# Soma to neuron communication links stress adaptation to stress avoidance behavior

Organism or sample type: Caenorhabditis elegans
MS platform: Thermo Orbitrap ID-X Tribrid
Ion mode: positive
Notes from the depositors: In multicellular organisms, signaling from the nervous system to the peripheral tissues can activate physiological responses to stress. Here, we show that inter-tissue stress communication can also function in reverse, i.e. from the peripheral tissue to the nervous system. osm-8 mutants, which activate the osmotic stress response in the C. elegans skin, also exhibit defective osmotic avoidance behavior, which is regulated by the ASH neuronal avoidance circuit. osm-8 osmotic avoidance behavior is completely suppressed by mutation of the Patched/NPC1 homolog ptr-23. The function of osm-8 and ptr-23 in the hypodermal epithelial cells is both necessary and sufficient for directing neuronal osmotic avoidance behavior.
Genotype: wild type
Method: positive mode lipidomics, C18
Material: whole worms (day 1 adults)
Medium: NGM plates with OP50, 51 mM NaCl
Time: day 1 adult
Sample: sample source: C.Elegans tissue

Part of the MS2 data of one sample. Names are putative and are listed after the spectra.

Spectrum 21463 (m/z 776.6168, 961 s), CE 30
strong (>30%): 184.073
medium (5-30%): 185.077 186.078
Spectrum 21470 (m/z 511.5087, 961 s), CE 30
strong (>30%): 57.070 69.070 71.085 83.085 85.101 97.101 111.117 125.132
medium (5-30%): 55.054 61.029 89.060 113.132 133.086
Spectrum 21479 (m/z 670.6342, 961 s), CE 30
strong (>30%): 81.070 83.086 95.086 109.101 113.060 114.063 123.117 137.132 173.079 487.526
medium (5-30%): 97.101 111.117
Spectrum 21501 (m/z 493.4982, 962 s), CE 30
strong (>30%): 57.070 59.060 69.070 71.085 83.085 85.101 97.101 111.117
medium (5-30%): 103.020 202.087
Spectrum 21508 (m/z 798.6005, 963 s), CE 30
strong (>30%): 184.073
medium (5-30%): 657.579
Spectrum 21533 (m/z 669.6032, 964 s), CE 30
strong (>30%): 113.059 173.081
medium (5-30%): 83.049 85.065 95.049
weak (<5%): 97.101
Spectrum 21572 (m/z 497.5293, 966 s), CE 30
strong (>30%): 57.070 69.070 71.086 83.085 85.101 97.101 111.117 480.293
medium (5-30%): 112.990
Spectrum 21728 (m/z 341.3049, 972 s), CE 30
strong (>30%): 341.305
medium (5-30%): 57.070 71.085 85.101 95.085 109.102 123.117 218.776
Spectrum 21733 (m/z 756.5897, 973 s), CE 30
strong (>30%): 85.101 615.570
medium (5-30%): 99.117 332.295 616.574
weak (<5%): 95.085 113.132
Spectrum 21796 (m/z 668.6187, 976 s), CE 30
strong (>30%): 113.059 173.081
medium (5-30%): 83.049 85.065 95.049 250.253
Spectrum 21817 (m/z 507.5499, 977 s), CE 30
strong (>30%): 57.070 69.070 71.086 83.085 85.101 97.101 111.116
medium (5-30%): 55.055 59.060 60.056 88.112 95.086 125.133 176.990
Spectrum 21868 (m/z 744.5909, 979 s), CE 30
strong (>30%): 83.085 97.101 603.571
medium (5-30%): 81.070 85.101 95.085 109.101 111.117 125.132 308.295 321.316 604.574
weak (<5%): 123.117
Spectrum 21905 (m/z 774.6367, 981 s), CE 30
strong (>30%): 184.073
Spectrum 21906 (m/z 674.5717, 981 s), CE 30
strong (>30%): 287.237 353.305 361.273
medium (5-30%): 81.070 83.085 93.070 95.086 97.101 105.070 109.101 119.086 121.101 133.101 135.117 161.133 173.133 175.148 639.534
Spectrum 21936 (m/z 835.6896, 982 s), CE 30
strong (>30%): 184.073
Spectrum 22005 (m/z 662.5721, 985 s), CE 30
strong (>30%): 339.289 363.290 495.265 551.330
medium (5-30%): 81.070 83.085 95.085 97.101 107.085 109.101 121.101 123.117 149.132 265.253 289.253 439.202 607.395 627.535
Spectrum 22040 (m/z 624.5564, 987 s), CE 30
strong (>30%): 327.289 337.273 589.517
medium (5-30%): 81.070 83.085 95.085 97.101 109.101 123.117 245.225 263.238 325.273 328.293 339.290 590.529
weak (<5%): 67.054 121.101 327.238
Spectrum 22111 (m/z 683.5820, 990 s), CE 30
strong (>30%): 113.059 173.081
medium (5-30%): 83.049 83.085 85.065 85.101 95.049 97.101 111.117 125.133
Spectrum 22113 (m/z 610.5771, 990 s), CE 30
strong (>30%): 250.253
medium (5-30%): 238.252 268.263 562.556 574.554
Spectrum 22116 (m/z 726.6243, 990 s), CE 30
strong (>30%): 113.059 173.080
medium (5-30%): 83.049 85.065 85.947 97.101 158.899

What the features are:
21463 (776.6168): C43H87NO8P+; most likely C43H86NO8P as [M+H]+. No structure assigned. Class: Glycerophospholipids.
21470 (511.5087): Fragments: 111.117 C8H15+, 97.101 C7H13+. Best ion formula, uncertain: C33H67O3+.
21479 (670.6342): C41H84NO5+; most likely C41H80O5 as [M+NH4]+. No structure assigned.
Structure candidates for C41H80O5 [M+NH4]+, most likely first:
- 0.15 CC(=O)CCCCCCCCCCCCCCCCCCCCCCCCCCCCCCCC(C)OC1OC(C)C(O)CC1O (in silico)
- 0.85 something else
21501 (493.4982): Best ion formula, uncertain: C33H65O2+. This ion alone may not settle the call.
21508 (798.6005): Peaks explained: 657.579 C43H77O4+, 184.073 C5H15NO4P+. Ion formula C45H85NO8P+; adduct and structure open. Class: Glycerophospholipids.
21533 (669.6032): Fragment formulas: 173.081 C8H13O4+, 113.059 C6H9O2+, 97.101 C7H13+, 95.049 C6H7O+, 85.065 C5H9O+, 83.049 C5H7O+. C41H81O6+; most likely C41H80O6 as [M+H]+. No structure assigned.
21572 (497.5293): Best ion formula, uncertain: C33H69O2+.
Structure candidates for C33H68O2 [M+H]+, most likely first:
- 0.09 tritriacontane-1,33-diol, OCCCCCCCCCCCCCCCCCCCCCCCCCCCCCCCCCO
- 0.05 CCCCCCCCCCCCCCCC(O)CCCCCCCCCCCCCCCCCO (in silico)
- 0.86 something else
21728 (341.3049): Ion formula C21H41O3+; adduct and structure open. Class: Glycerolipids. May be an in-source fragment.
21733 (756.5897): C43H83NO7P+; most likely C43H82NO7P as [M+H]+. No structure assigned. Class: Glycerophospholipids.
21796 (668.6187): Best ion formula, uncertain: C41H82NO5+.
21817 (507.5499): Main product ions: 97.101 C7H13+, 83.085 C6H11+, 71.086 C5H11+, 57.070 C4H9+. Best ion formula, uncertain: C35H71O+.
Structure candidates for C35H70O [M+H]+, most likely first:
- 0.05 6-pentatriacontanone, CCCCCCCCCCCCCCCCCCCCCCCCCCCCCC(=O)CCCCC
- 0.04 18-pentatriacontanone, CCCCCCCCCCCCCCCCCC(=O)CCCCCCCCCCCCCCCCC
- 0.04 pentatriacontan-16-one, CCCCCCCCCCCCCCCCCCCC(=O)CCCCCCCCCCCCCCC
- 0.04 pentatriacontan-8-one, CCCCCCCCCCCCCCCCCCCCCCCCCCCC(=O)CCCCCCC
- 0.83 something else
21868 (744.5909): Ion formula C42H83NO7P+; adduct and structure open. Class: Glycerophospholipids.
21905 (774.6367): ether phosphatidylcholine; PC O-36:1; C44H88NO7P; [M+H]+.
21906 (674.5717): Lipid: DG 19:1_20:4 (C42H72O5, [M+NH4]+).
21936 (835.6896): Ion formula C46H96N2O8P+; adduct and structure open. Class: Glycerophospholipids.
22005 (662.5721): DG 18:1_20:3, C41H72O5, [M+NH4]+; diacylglycerol by its class-specific fragments.
22040 (624.5564): Fragments are those of a diacylglycerol. Mass fits DG 17:0_18:2, C38H70O5, as [M+NH4]+.
22111 (683.5820): C41H79O7+; most likely C41H78O7 as [M+H]+. No structure assigned. This ion alone may not settle the call.
22113 (610.5771): Fragments: 574.554 C38H72NO2+, 268.263 C17H34NO+, 250.253 C17H32N+, 238.252 C16H32N+. Lipid Cer 38:1;O3 (C38H75NO4, [M+H]+); chains and positions are not fixed.
22116 (726.6243): Ion C43H84NO7+; neutral C43H83NO7, RDBE 3; structure open.
